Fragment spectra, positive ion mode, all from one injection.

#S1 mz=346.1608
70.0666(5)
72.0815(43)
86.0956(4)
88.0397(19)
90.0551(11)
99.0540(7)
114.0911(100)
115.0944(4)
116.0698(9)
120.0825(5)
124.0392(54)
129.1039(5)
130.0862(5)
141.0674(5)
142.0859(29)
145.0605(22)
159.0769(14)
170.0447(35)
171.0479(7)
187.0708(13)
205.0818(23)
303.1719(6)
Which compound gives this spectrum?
Likely formula C14H23N3O7 ([M+H]+, ion C14H24N3O7+). Likely class: Polypeptides. tR 194 s.
Candidates for C14H23N3O7 [M+H]+, with the chance of each: CC(=O)NC(C(=O)NC(CC(=O)O)C(=O)NC(C)C(=O)O)C(C)C (in silico) (0.22); CC(=O)NC(C(=O)NC(C)C(=O)NC(CC(=O)O)C(=O)O)C(C)C (0.03); other (0.75)
Peak formulas, by exact mass: 72.0815: C4H10N+; 86.0956: C5H12N+; 88.0397: C3H6NO2+; 90.0551: C3H8NO2+; 114.0911: C6H12NO+; 116.0698: C5H10NO2+; 124.0392: C6H6NO2+; 130.0862: C6H12NO2+; 142.0859: C7H12NO2+; 145.0605: C5H9N2O3+; 159.0769: C6H11N2O3+; 170.0447: C7H8NO4+; 187.0708: C7H11N2O4+; 205.0818: C7H13N2O5+

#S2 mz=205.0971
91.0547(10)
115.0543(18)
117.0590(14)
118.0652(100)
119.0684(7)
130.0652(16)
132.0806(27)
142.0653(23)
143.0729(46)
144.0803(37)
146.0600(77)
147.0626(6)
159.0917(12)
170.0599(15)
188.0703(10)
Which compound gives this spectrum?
Putatively Tryptophan (C11H12N2O2, [M+H]+): NC(Cc1c[nH]c2ccccc12)C(=O)O. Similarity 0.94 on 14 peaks. tR 172 s.
Peak formulas, by exact mass: 91.0547: C7H7+; 115.0543: C9H7+; 118.0652: C8H8N+; 130.0652: C9H8N+ indolylmethyl (quinolinium); 132.0806: C9H10N+; 142.0653: C10H8N+; 143.0729: C10H9N+•; 144.0803: C10H10N+; 146.0600: C9H8NO+; 159.0917: C10H11N2+ tryptophan immonium; 170.0599: C11H8NO+; 188.0703: C11H10NO2+

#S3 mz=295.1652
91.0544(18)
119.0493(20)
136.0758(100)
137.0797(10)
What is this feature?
[M+H]+ of C15H22N2O4: H-Tyr-Leu-OH, CC(C)CC(NC(=O)C(N)Cc1ccc(O)cc1)C(=O)O, or an isomer much like it. tR 198 s.
Candidates for C15H22N2O4 [M+H]+, with the chance of each: H-Tyr-Leu-OH, CC(C)CC(NC(=O)C(N)Cc1ccc(O)cc1)C(=O)O (0.40); H-Tyr-Ile-OH, CCC(C)C(NC(=O)C(N)Cc1ccc(O)cc1)C(=O)O (0.09); other (0.51)
Peak formulas, by exact mass: 91.0544: C7H7+; 119.0493: C8H7O+; 136.0758: C8H10NO+

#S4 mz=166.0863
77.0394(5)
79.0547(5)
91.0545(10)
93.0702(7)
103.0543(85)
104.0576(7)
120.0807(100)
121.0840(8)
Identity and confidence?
Neutral formula C9H11NO2 ([M+H]+); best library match Phenylalanine, SMILES OC(=O)C(N)Cc1ccccc1. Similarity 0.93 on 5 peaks. tR 63 s.
Peak formulas, by exact mass: 79.0547: C6H7+; 91.0545: C7H7+ benzyl/tropylium; 93.0702: C7H9+; 103.0543: C8H7+; 120.0807: C8H10N+ phenylalanine immonium

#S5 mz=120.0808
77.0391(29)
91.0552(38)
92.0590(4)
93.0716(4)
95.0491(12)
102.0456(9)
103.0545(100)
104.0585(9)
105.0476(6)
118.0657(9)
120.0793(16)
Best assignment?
Ion formula C8H10N+; adduct and structure open. tR 69 s.
Peak formulas, by exact mass: 77.0391: C6H5+; 91.0552: C7H7+; 103.0545: C8H7+

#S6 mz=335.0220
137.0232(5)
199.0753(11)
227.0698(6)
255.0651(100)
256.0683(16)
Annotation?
Ion formula C15H11O7S+; adduct and structure open. tR 239 s.
Peak formulas, by exact mass: 137.0232: C7H5O3+; 199.0753: C13H11O2+; 227.0698: C14H11O3+; 255.0651: C15H11O4+

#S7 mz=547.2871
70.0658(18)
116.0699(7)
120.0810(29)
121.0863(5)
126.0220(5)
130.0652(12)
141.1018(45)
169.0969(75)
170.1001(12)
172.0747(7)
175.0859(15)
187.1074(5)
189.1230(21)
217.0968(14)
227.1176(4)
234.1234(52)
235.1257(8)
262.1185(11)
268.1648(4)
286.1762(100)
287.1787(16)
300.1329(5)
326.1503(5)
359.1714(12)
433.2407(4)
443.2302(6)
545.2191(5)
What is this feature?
Likely formula C26H38N6O7 ([M+H]+, ion C26H39N6O7+). tR 228 s.
Candidates for C26H38N6O7 [M+H]+, with the chance of each: CC(NC(=O)C1CCCN1C(=O)C(Cc1ccccc1)NC(=O)C(N)CC(N)=O)C(=O)NC(C(=O)O)C(C)C (in silico) (0.23); other (0.77)
Peak formulas, by exact mass: 70.0658: C4H8N+; 116.0699: C5H10NO2+; 120.0810: C8H10N+; 130.0652: C9H8N+; 141.1018: C7H13N2O+; 169.0969: C8H13N2O2+; 175.0859: C10H11N2O+; 187.1074: C8H15N2O3+; 189.1230: C8H17N2O3+; 217.0968: C12H13N2O2+; 227.1176: C14H15N2O+; 234.1234: C12H16N3O2+; 262.1185: C13H16N3O3+; 268.1648: C13H22N3O3+; 286.1762: C13H24N3O4+; 326.1503: C18H20N3O3+; 359.1714: C18H23N4O4+; 433.2407: C17H33N6O7+; 443.2302: C23H31N4O5+

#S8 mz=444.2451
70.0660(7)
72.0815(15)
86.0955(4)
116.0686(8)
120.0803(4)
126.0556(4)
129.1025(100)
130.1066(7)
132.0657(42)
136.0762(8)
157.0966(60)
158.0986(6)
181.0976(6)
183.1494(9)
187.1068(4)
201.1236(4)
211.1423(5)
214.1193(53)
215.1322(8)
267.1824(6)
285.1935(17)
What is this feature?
Likely formula C19H33N5O7 ([M+H]+, ion C19H34N5O7+). tR 190 s.
Candidates for C19H33N5O7 [M+H]+, with the chance of each: CC(C)C(NC(=O)CN)C(=O)NCC(=O)NC(C(=O)N1CC(O)CC1C(=O)O)C(C)C (in silico) (0.18); other (0.82)
Peak formulas, by exact mass: 70.0660: C4H8N+; 72.0815: C4H10N+; 86.0955: C5H12N+; 120.0803: C8H10N+; 126.0556: C6H8NO2+; 129.1025: C6H13N2O+; 132.0657: C5H10NO3+; 136.0762: C8H10NO+; 157.0966: C7H13N2O2+; 181.0976: C9H13N2O2+; 183.1494: C10H19N2O+; 201.1236: C9H17N2O3+; 214.1193: C9H16N3O3+; 267.1824: C13H23N4O2+

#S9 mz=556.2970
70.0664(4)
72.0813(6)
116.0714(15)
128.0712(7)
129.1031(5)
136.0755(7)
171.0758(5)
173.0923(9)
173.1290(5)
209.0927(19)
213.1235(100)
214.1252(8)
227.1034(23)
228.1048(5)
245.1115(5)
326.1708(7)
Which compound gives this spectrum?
Likely formula C25H41N5O9 ([M+H]+, ion C25H42N5O9+). tR 207 s.
Candidates for C25H41N5O9 [M+H]+, with the chance of each: CC(=O)NC(C(=O)NC(C(=O)NC(C(=O)N1CCCC1C(=O)N1CCCC1C(=O)O)C(C)C)C(C)O)C(C)O (in silico) (0.21); other (0.79)
Peak formulas, by exact mass: 72.0813: C4H10N+; 116.0714: C5H10NO2+; 128.0712: C6H10NO2+; 129.1031: C6H13N2O+; 136.0755: C8H10NO+; 171.0758: C7H11N2O3+; 173.0923: C7H13N2O3+; 173.1290: C8H17N2O2+; 209.0927: C10H13N2O3+; 213.1235: C10H17N2O3+; 227.1034: C10H15N2O4+; 326.1708: C15H24N3O5+

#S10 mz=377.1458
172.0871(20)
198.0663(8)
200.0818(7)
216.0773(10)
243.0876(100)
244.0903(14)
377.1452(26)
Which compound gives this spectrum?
Putatively Riboflavin (C17H20N4O6, [M+H]+): [nH]1c(=O)nc2n(CC(O)C(O)C(O)CO)c3cc(C)c(C)cc3nc-2c1=O No standard was run, so an isomer is possible. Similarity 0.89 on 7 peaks. tR 210 s.
Peak formulas, by exact mass: 172.0871: C10H10N3+; 198.0663: C11H8N3O+; 200.0818: C11H10N3O+; 243.0876: C12H11N4O2+; 377.1452: precursor

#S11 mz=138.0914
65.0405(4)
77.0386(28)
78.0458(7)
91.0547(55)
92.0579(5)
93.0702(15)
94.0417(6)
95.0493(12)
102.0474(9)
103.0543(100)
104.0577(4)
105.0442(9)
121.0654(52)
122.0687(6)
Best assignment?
[M+H]+ of Tyramine (C8H11NO); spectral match. NCCc1ccc(O)cc1 The isomer m-Tyramine (NCCc1cccc(O)c1) fits about as well. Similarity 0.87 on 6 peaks. tR 33 s.
Peak formulas, by exact mass: 77.0386: C6H5+; 91.0547: C7H7+; 93.0702: C7H9+; 95.0493: C6H7O+; 103.0543: C8H7+; 121.0654: C8H9O+

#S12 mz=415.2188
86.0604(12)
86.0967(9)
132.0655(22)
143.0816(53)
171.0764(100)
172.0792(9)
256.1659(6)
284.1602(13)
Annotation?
Likely formula C18H30N4O7 ([M+H]+, ion C18H31N4O7+). Likely class: Carboxylic acids and derivatives. tR 188 s.
Candidates for C18H30N4O7 [M+H]+, with the chance of each: CC(C)CC(NC(=O)CNC(=O)C1CC(O)CN1)C(=O)N1CC(O)CC1C(=O)O (in silico) (0.07); CC(=O)NC(C)C(=O)NCC(=O)NC(CC(C)C)C(=O)N1CC(O)CC1C(=O)O (in silico) (0.03); other (0.90)
Peak formulas, by exact mass: 86.0604: C4H8NO+; 86.0967: C5H12N+; 132.0655: C5H10NO3+; 143.0816: C6H11N2O2+; 171.0764: C7H11N2O3+; 256.1659: C12H22N3O3+; 284.1602: C13H22N3O4+

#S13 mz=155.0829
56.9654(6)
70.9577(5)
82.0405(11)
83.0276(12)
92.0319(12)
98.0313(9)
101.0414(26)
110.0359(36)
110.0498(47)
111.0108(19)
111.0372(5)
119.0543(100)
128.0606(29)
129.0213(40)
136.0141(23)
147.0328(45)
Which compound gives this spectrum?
No confident match or formula. tR 32 s.

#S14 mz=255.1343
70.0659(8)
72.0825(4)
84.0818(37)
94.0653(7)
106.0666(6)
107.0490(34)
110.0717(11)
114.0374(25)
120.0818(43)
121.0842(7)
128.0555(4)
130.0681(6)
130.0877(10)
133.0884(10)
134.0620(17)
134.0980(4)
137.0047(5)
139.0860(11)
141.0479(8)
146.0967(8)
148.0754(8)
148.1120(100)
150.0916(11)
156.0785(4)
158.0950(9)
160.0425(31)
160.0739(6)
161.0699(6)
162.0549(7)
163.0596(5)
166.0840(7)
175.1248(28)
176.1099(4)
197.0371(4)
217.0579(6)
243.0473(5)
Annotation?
Ion formula C12H19N2O4+; adduct and structure open. Another ion of the same compound would help confirm this. tR 178 s.
Peak formulas, by exact mass: 70.0659: C4H8N+; 94.0653: C6H8N+; 107.0490: C7H7O+; 120.0818: C8H10N+; 133.0884: C9H11N+•; 139.0860: C7H11N2O+; 146.0967: C10H12N+; 148.0754: C9H10NO+; 148.1120: C10H14N+; 150.0916: C9H12NO+; 162.0549: C9H8NO2+

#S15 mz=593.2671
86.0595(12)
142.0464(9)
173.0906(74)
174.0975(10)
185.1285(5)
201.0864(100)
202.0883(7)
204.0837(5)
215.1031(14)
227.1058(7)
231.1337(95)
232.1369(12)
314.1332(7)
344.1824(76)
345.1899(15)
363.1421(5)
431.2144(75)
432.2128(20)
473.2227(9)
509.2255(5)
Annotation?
Likely formula C24H40N4O13 ([M+H]+, ion C24H41N4O13+). tR 64 s.
Candidates for C24H40N4O13 [M+H]+, with the chance of each: CC(C)C(NC(=O)C1CC(O)CN1C(=O)C1CC(O)CN1C(=O)C(N)COC1OC(CO)C(O)C(O)C1O)C(=O)O (in silico) (0.14); other (0.86)
Peak formulas, by exact mass: 86.0595: C4H8NO+; 185.1285: C9H17N2O2+; 201.0864: C8H13N2O4+; 215.1031: C9H15N2O4+; 231.1337: C10H19N2O4+; 344.1824: C15H26N3O6+; 431.2144: C18H31N4O8+; 432.2128: C22H30N3O6+

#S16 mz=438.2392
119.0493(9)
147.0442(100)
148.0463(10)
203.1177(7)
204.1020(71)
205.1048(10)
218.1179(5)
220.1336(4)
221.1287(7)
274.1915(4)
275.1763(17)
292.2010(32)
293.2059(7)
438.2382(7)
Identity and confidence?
Formula C25H31N3O4, ion [M+H]+. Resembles Dicoumaroyl Spermidine (O=C(C=Cc1ccc(O)cc1)NCCCCNCCCNC(=O)C=Cc1ccc(O)cc1) but not peak for peak; possibly an isomer. tR 228 s.
Peak formulas, by exact mass: 119.0493: C8H7O+; 147.0442: C9H7O2+; 203.1177: C12H15N2O+; 204.1020: C12H14NO2+; 221.1287: C12H17N2O2+; 274.1915: C16H24N3O+; 275.1763: C16H23N2O2+; 292.2010: C16H26N3O2+; 438.2382: precursor

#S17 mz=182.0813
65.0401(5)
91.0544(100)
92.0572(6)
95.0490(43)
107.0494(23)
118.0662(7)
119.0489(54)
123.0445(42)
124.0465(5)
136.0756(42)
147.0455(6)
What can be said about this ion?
[M+H]+ of Tyrosine (C9H11NO3); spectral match. NC(Cc1ccc(O)cc1)C(=O)O. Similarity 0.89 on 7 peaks. tR 33 s.
Peak formulas, by exact mass: 91.0544: C7H7+ benzyl/tropylium; 95.0490: C6H7O+; 107.0494: C7H7O+ hydroxybenzyl; 119.0489: C8H7O+; 123.0445: C7H7O2+; 136.0756: C8H10NO+ tyrosine immonium

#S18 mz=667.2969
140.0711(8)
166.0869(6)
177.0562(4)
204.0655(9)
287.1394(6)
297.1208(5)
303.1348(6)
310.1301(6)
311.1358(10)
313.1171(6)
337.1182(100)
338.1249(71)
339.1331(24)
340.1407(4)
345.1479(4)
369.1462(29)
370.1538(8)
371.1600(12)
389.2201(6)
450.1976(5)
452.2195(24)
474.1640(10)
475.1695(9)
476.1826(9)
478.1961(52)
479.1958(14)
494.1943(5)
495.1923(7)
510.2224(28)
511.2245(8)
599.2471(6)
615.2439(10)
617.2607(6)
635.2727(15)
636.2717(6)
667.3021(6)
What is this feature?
Likely formula C34H42N4O10 ([M+H]+, ion C34H43N4O10+). tR 244 s.
Candidates for C34H42N4O10 [M+H]+, with the chance of each: COC(=O)C1C(=O)c2c([nH]c(CC3NC(=O)C(C)=C3CCO)c2C)C1c1[nH]c(CC2NC(=O)C(C(O)CO)=C2C)c(C)c1CCC(=O)O (in silico) (0.16); other (0.84)
Peak formulas, by exact mass: 140.0711: C7H10NO2+; 166.0869: C9H12NO2+; 204.0655: C11H10NO3+; 287.1394: C16H19N2O3+; 303.1348: C16H19N2O4+; 311.1358: C13H19N4O5+; 313.1171: C17H17N2O4+; 337.1182: C19H17N2O4+; 338.1249: C16H20NO7+; 339.1331: C19H19N2O4+; 340.1407: C16H22NO7+; 345.1479: C23H21O3+; 369.1462: C20H21N2O5+; 370.1538: C23H20N3O2+; 371.1600: C20H23N2O5+; 474.1640: C23H26N2O9+•; 475.1695: C23H27N2O9+; 476.1826: C26H26N3O6+; 478.1961: C26H28N3O6+; 479.1958: C27H29NO7+•; 510.2224: C27H32N3O7+; 615.2439: C33H35N4O8+; 617.2607: C33H37N4O8+; 635.2727: C33H39N4O9+; 667.3021: precursor

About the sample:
Source: Acinonyx jubatus
MS platform: maXis
Study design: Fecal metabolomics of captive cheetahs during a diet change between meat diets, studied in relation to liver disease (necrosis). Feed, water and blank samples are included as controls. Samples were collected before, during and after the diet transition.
This injection: treatment: original diet (Special Beef); method: C18 positive ESI maXis; material: feces; health: healthy
Project: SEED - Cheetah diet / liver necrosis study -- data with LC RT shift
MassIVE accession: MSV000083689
